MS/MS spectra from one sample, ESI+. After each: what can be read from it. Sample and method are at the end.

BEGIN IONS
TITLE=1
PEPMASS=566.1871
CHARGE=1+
387.1077 30 C20H19O8+
351.1452 8 C18H23O7+
233.0445 60 C12H9O5+
205.0500 3
189.0905 4 C12H13O2+
189.0547 100 C11H9O3+
179.1069 4
161.0964 4 C11H13O+
161.0592 6 C10H9O2+
155.0704 18 C8H11O3+
145.0498 4
127.0392 5 C6H7O3+
99.0444 4
85.0290 9 C4H5O2+
END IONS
Likely formula C26H28O13 ([M+NH4]+, ion C26H32NO13+). tR 256 s.

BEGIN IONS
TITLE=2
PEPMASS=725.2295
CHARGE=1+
545.1650 7 C27H29O12+
452.3525 5
401.1227 15 C21H21O8+
383.1129 100 C21H19O7+
351.0871 38 C20H15O6+
323.0921 14 C19H15O5+
257.0819 7 C15H13O4+
221.0443 6 C11H9O5+
177.0548 13 C10H9O3+
153.0182 14 C7H5O4+
115.1555 5
97.0291 6 C5H5O2+
95.0321 5
86.9053 5
END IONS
Likely formula C33H40O18 ([M+H]+, ion C33H41O18+). tR 266 s.

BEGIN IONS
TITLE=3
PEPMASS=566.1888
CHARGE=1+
387.1079 19 C20H19O8+
334.9249 12
334.8875 8
267.0855 6 C13H15O6+
233.0445 100 C12H9O5+
233.0211 5
205.0502 9 C11H9O4+
198.1006 5
191.0346 5 C10H7O4+
189.0548 93 C11H9O3+
161.0597 5 C10H9O2+
155.0706 20 C8H11O3+
145.0497 6 C6H9O4+
85.0290 10 C4H5O2+
END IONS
Likely formula C26H28O13 ([M+NH4]+, ion C26H32NO13+). tR 245 s.

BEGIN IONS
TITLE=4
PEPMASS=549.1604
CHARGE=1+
387.1008 5
357.1333 4
251.0548 3
233.0816 4
233.0446 100 C12H9O5+
215.0336 5 C12H7O4+
205.0496 19 C11H9O4+
189.0547 50 C11H9O3+
177.0548 5 C10H9O3+
161.0595 5 C10H9O2+
155.0704 20 C8H11O3+
137.0595 4 C8H9O2+
127.0392 4
85.0290 11 C4H5O2+
END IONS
Likely formula C26H28O13 ([M+H]+, ion C26H29O13+). tR 260 s.

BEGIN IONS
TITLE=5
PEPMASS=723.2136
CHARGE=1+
561.1609 29 C27H29O13+
399.1067 5 C21H19O8+
381.0970 42 C21H17O7+
363.0854 15 C21H15O6+
351.0863 100 C20H15O6+
349.0711 4 C20H13O6+
339.1233 10 C20H19O5+
337.1069 30 C20H17O5+
333.0758 4 C20H13O5+
319.0606 16 C19H11O5+
307.0966 17 C19H15O4+
305.0811 4 C19H13O4+
299.0913 18 C17H15O5+
85.0290 3
END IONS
Likely formula C33H38O18 ([M+H]+, ion C33H39O18+). tR 263 s.

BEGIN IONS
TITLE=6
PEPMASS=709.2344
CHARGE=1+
547.1796 7 C27H31O12+
385.1282 100 C21H21O7+
334.9410 3
334.9075 3
329.0649 11 C17H13O7+
317.0674 2
311.0558 3
251.0919 2
145.0497 4 C6H9O4+
127.0390 4 C6H7O3+
97.0287 3
85.0289 11 C4H5O2+
END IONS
Likely formula C33H40O17 ([M+H]+, ion C33H41O17+). tR 260 s.

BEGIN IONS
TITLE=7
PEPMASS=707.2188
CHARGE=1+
707.2186 2 C33H39O17+ precursor
545.1660 22 C27H29O12+
383.1124 100 C21H19O7+
351.0860 18 C20H15O6+
323.0915 3 C19H15O5+
231.1019 9
195.0287 2
153.0183 4
END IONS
Level 3: related to the [M+H-H2O]+ ion of Sibiricose A6, COc1cc(C=CC(=O)OC2C(O)C(CO)OC2(CO)OC2OC(CO)C(O)C(O)C2O)cc(OC)c1O, with +C10H8O3 (+176.0473 Da). That gives C33H39O17+. The scaffold is a hypothesis. tR 253 s.

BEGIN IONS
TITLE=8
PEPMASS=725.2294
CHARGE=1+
545.1680 8 C27H29O12+
419.1336 5 C21H23O9+
401.1232 62 C21H21O8+
383.1127 100 C21H19O7+
355.1220 4
351.0866 46 C20H15O6+
351.0450 3
323.0918 9 C19H15O5+
257.0807 19 C15H13O4+
231.1024 14 C14H15O3+
177.0547 6 C10H9O3+
153.0184 29 C7H5O4+
127.0393 4
85.0290 6 C4H5O2+
END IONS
Likely formula C33H40O18 ([M+H]+, ion C33H41O18+). tR 272 s.

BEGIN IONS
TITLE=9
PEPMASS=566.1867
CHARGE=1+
513.1989 4
404.0653 8
387.1071 49 C20H19O8+
351.1442 14 C18H23O7+
233.0444 58 C12H9O5+
225.1120 4
207.1008 4
189.0907 5 C12H13O2+
189.0547 100 C11H9O3+
161.0968 5 C11H13O+
155.0704 17 C8H11O3+
145.0494 4
127.0391 5 C6H7O3+
85.0289 6 C4H5O2+
END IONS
Likely formula C26H28O13 ([M+NH4]+, ion C26H32NO13+). tR 256 s.

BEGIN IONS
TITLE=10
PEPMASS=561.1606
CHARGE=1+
561.1608 25 C27H29O13+ precursor
399.1077 100 C21H19O8+
381.0983 24 C21H17O7+
363.0857 8 C21H15O6+
351.0860 67 C20H15O6+
349.0707 6 C20H13O6+
339.1228 11 C20H19O5+
337.1064 28 C20H17O5+
333.0782 6
319.0599 24 C19H11O5+
307.0954 17 C19H15O4+
305.0811 6 C19H13O4+
299.0914 13 C17H15O5+
279.1017 6 C18H15O3+
END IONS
The ion is C27H29O13+. tR 263 s.

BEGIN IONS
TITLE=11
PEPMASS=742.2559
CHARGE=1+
465.9202 4
465.3714 4
409.1127 11 C19H21O10+
383.1127 7 C21H19O7+
381.0842 10 C20H15NO7+•
337.1078 5 C20H17O5+
324.3511 3
247.0601 100 C13H11O5+
229.0501 5 C13H9O4+
203.0699 9 C12H11O3+
173.0595 4
145.0649 3
145.0493 4 C6H9O4+
85.0290 3
END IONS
Likely formula C33H40O18 ([M+NH4]+, ion C33H44NO18+). tR 262 s.
Possible structures for C33H40O18 [M+NH4]+ (probability): 0.06 COc1cc(C2c3cc4c(c(OC5OC(CO)C(O)C(O)C5O)c3CC3COC(=O)C32)OCO4)cc(OC)c1OC1OC(CO)C(O)C(O)C1O (in silico); 0.05 COc1cc(C2c3cc4c(c(OC5OC(COC6OC(CO)C(O)C(O)C6O)C(O)C(O)C5O)c3CC3COC(=O)C32)OCO4)cc(OC)c1O (in silico); 0.89 none of these

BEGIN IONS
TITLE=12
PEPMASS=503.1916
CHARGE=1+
334.9438 4
334.9083 6
323.1280 26 C20H19O4+
311.1281 52 C19H19O4+
291.1005 13 C19H15O3+
279.1020 25 C18H15O3+
251.1068 13 C17H15O2+
247.0749 4 C17H11O2+
199.0752 9 C13H11O2+
187.0753 16 C12H11O2+
175.0756 32 C11H11O2+
161.0597 21 C10H9O2+
137.0598 100 C8H9O2+
85.0291 6 C4H5O2+
END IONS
The ion is C26H31O10+. tR 269 s.

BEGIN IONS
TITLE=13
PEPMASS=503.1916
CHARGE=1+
341.0659 3
323.1279 24 C20H19O4+
311.1281 47 C19H19O4+
295.1326 4 C19H19O3+
291.1017 17 C19H15O3+
279.1021 24 C18H15O3+
251.1067 13 C17H15O2+
247.0758 3
199.0764 8 C13H11O2+
187.0750 10 C12H11O2+
175.0755 40 C11H11O2+
161.0597 23 C10H9O2+
137.0598 100 C8H9O2+
85.0289 5 C4H5O2+
END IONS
The ion is C26H31O10+. tR 264 s.

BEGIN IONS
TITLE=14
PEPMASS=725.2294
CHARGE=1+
563.1768 19 C27H31O13+
401.1231 100 C21H21O8+
383.1124 52 C21H19O7+
377.9751 2
350.0434 2
334.9823 3
334.9462 4
334.9107 3
278.0104 2
157.9446 2
END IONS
Likely formula C33H40O18 ([M+H]+, ion C33H41O18+). tR 254 s.

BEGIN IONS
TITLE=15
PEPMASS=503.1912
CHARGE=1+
503.1893 26 C26H31O10+ precursor
323.1278 42 C20H19O4+
311.1283 39 C19H19O4+
291.1017 22 C19H15O3+
279.1016 15 C18H15O3+
263.1076 13 C18H15O2+
251.1063 10 C17H15O2+
199.0761 13 C13H11O2+
187.0750 16 C12H11O2+
175.0755 70 C11H11O2+
163.0755 11 C10H11O2+
161.0598 17 C10H9O2+
137.0598 100 C8H9O2+
85.0290 14 C4H5O2+
END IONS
The ion is C26H31O10+. tR 257 s.

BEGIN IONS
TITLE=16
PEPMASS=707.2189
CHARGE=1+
545.1658 16 C27H29O12+
383.1127 100 C21H19O7+
351.0870 13 C20H15O6+
334.9424 3
323.0916 3 C19H15O5+
231.1017 7
153.0187 6
85.0289 2 C4H5O2+
END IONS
Level 3: related to the [M+H-H2O]+ ion of Sibiricose A6, COc1cc(C=CC(=O)OC2C(O)C(CO)OC2(CO)OC2OC(CO)C(O)C(O)C2O)cc(OC)c1O, with +C10H8O3 (+176.0473 Da). Ion formula C33H39O17+. The link is tentative. tR 252 s.

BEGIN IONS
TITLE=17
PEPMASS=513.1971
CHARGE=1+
351.1440 60 C18H23O7+
333.1327 23 C18H21O6+
323.1498 39 C17H23O6+
207.1017 27 C12H15O3+
189.0912 62 C12H13O2+
179.1065 40 C11H15O2+
163.1116 49 C11H15O+
161.0961 100 C11H13O+
133.1015 51 C10H13+
127.0392 26 C6H7O3+
109.0288 20 C6H5O2+
105.0704 30 C8H9+
99.0448 29 C5H7O2+
85.0288 18 C4H5O2+
END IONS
Best ion formula, uncertain: C24H33O12+. tR 263 s.

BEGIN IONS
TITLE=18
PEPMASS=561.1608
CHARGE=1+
561.1562 18 C27H29O13+ precursor
399.1073 48 C21H19O8+
381.0973 30 C21H17O7+
363.0861 13 C21H15O6+
351.0864 100 C20H15O6+
349.0706 8 C20H13O6+
339.1230 13 C20H19O5+
337.1068 37 C20H17O5+
333.0766 8 C20H13O5+
319.0604 40 C19H11O5+
307.0969 29 C19H15O4+
305.0808 11 C19H13O4+
299.0910 17 C17H15O5+
279.1016 13 C18H15O3+
END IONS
The ion is C27H29O13+. tR 261 s.

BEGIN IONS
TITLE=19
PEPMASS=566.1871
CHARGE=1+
387.1075 14 C20H19O8+
351.1457 8 C18H23O7+
233.0446 100 C12H9O5+
205.0497 9 C11H9O4+
189.0906 3
189.0548 45 C11H9O3+
179.1069 3
163.1114 3
161.0963 4 C11H13O+
161.0594 4
155.0703 17 C8H11O3+
145.0497 4
127.0394 5 C6H7O3+
85.0290 10 C4H5O2+
END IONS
Likely formula C26H28O13 ([M+NH4]+, ion C26H32NO13+). tR 257 s.

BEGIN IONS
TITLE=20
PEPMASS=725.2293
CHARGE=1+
582.7994 4
563.1773 21 C27H31O13+
453.8559 4
401.1232 100 C21H21O8+
387.8741 3
383.1121 50 C21H19O7+
351.0851 5 C20H15O6+
279.1577 3
271.8956 3
168.1252 3
153.0191 4 C7H5O4+
119.8759 3
85.0288 4
73.9570 3
END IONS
Likely formula C33H40O18 ([M+H]+, ion C33H41O18+). tR 255 s.

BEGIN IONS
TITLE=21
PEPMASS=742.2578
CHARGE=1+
580.2264 3
409.1136 26 C19H21O10+
383.1127 16 C21H19O7+
334.9654 4
334.9298 3
299.0925 6 C17H15O5+
247.0602 100 C13H11O5+
229.0488 10 C13H9O4+
203.0704 8 C12H11O3+
173.0588 3
145.0491 3
END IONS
Likely formula C33H40O18 ([M+NH4]+, ion C33H44NO18+). Class: Lignan glycosides. tR 265 s.
Possible structures for C33H40O18 [M+NH4]+ (probability): 0.06 COc1cc(C2c3cc4c(c(OC5OC(CO)C(O)C(O)C5O)c3CC3COC(=O)C32)OCO4)cc(OC)c1OC1OC(CO)C(O)C(O)C1O (in silico); 0.05 COc1cc(C2c3cc4c(c(OC5OC(COC6OC(CO)C(O)C(O)C6O)C(O)C(O)C5O)c3CC3COC(=O)C32)OCO4)cc(OC)c1O (in silico); 0.89 none of these

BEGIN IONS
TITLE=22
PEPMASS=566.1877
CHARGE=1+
387.1046 14
369.0971 4
303.0857 7 C16H15O6+
268.0911 6
267.0868 13 C13H15O6+
233.0446 94 C12H9O5+
215.0342 3
205.0496 6 C11H9O4+
191.0345 4
189.0547 100 C11H9O3+
161.0600 4
155.0706 31 C8H11O3+
145.0503 4 C6H9O4+
85.0291 9 C4H5O2+
END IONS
Likely formula C26H28O13 ([M+NH4]+, ion C26H32NO13+). tR 243 s.

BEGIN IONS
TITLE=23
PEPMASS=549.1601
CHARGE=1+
387.1038 6
251.0546 3
233.0445 100 C12H9O5+
215.0339 5 C12H7O4+
205.0496 21 C11H9O4+
189.0547 51 C11H9O3+
177.0548 6 C10H9O3+
161.0596 7 C10H9O2+
155.0703 24 C8H11O3+
145.0495 3
137.0598 3
127.0390 4
97.0289 3
85.0290 9 C4H5O2+
END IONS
Likely formula C26H28O13 ([M+H]+, ion C26H29O13+). tR 258 s.

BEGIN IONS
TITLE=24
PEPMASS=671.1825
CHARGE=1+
509.1289 5 C23H25O13+
491.1191 15 C23H23O12+
347.0765 36 C17H15O8+
334.9660 7
334.9308 8
329.0654 100 C17H13O7+
301.0716 4 C16H13O6+
277.7473 4
127.0396 3
85.0291 6 C4H5O2+
55.9217 3
50.9408 3
END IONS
Likely formula C29H34O18 ([M+H]+, ion C29H35O18+). tR 255 s.

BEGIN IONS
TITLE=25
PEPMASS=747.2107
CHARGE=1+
747.2109 100 C33H40NaO18+ precursor
423.1041 44 C21H20NaO8+
347.0950 53 C12H20NaO10+
238.7825 6
66.9877 5
END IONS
The ion is C33H40NaO18+. tR 260 s.

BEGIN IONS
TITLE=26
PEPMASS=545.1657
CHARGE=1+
488.6995 5
466.2842 5
383.1123 100 C21H19O7+
365.1007 5 C21H17O6+
351.0856 7 C20H15O6+
334.9851 5
334.9309 11
334.8946 6
272.9320 5
249.0756 94 C13H13O5+
242.0246 4
207.0652 17 C11H11O4+
85.0289 8 C4H5O2+
68.0025 4
END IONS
The ion is C27H29O12+. tR 266 s.

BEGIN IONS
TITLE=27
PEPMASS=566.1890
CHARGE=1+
404.1439 6
387.1084 24 C20H19O8+
334.9411 12
334.9052 8
303.0850 7
268.0910 20
267.0863 16 C13H15O6+
233.0447 100 C12H9O5+
205.0496 12 C11H9O4+
191.0343 7 C10H7O4+
189.0548 98 C11H9O3+
155.0702 21 C8H11O3+
145.0493 8 C6H9O4+
85.0291 15 C4H5O2+
END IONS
Likely formula C26H28O13 ([M+NH4]+, ion C26H32NO13+). tR 244 s.

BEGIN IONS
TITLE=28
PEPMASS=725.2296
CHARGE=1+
545.1704 4
401.1229 7 C21H21O8+
383.1125 100 C21H19O7+
365.1031 4 C21H17O6+
355.1198 3
351.0863 33 C20H15O6+
323.0915 11 C19H15O5+
257.0808 5 C15H13O4+
231.1007 8 C14H15O3+
177.0545 3
153.0181 13 C7H5O4+
85.0291 7 C4H5O2+
END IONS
Likely formula C33H40O18 ([M+H]+, ion C33H41O18+). tR 265 s.

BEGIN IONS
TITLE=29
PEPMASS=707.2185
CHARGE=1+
545.1665 8 C27H29O12+
513.1392 4 C26H25O11+
485.1437 3
419.1317 8
383.1126 100 C21H19O7+
365.1033 4
355.1190 5 C20H19O6+
351.0862 41 C20H15O6+
323.0918 8 C19H15O5+
264.8767 3
257.0810 31 C15H13O4+
231.1019 14 C14H15O3+
153.0186 12 C7H5O4+
85.0288 4
END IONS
Likely formula C33H38O17 ([M+H]+, ion C33H39O17+). tR 271 s.

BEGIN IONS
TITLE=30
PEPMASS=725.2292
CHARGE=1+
545.1711 4 C20H33O17+
513.1432 4
401.1228 7 C21H21O8+
383.1126 100 C21H19O7+
351.0865 33 C20H15O6+
334.9457 4
334.9122 3
327.0496 4 C17H11O7+
323.0913 12 C19H15O5+
257.0816 3
231.1019 7 C14H15O3+
177.0546 4
153.0182 15 C7H5O4+
85.0291 7 C4H5O2+
END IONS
Likely formula C33H40O18 ([M+H]+, ion C33H41O18+). tR 264 s.

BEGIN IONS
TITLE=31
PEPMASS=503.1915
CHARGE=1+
323.1277 23 C20H19O4+
311.1278 45 C19H19O4+
292.1100 3
291.1015 16 C19H15O3+
279.1021 23 C18H15O3+
263.1079 3
259.0752 5 C18H11O2+
251.1064 16 C17H15O2+
199.0754 8 C13H11O2+
187.0755 15 C12H11O2+
175.0755 41 C11H11O2+
161.0597 19 C10H9O2+
137.0599 100 C8H9O2+
85.0291 7 C4H5O2+
END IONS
The ion is C26H31O10+. tR 262 s.

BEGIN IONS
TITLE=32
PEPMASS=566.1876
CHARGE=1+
387.1070 10 C20H19O8+
351.1439 7 C18H23O7+
233.0445 100 C12H9O5+
205.0498 11 C11H9O4+
189.0547 28 C11H9O3+
179.1065 3
177.0551 2
161.0960 4
155.0703 18 C8H11O3+
145.0496 4
127.0394 3
99.0446 2
97.0287 3
85.0289 7 C4H5O2+
END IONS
Likely formula C26H28O13 ([M+NH4]+, ion C26H32NO13+). tR 258 s.

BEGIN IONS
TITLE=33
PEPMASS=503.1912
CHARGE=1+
323.1280 38 C20H19O4+
311.1275 41 C19H19O4+
291.1009 22 C19H15O3+
279.1008 14 C18H15O3+
263.1053 6
251.1070 6 C17H15O2+
199.0753 12 C13H11O2+
187.0758 8 C12H11O2+
175.0754 51 C11H11O2+
163.0753 11 C10H11O2+
161.0596 14 C10H9O2+
137.0598 100 C8H9O2+
127.0392 7 C6H7O3+
85.0290 16 C4H5O2+
END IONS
The ion is C26H31O10+. tR 256 s.

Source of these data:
Species: Podophyllum peltatum
Instrument: Orbitrap Fusion
Setting: botanical garden, adult live plants
Material: stem
Project: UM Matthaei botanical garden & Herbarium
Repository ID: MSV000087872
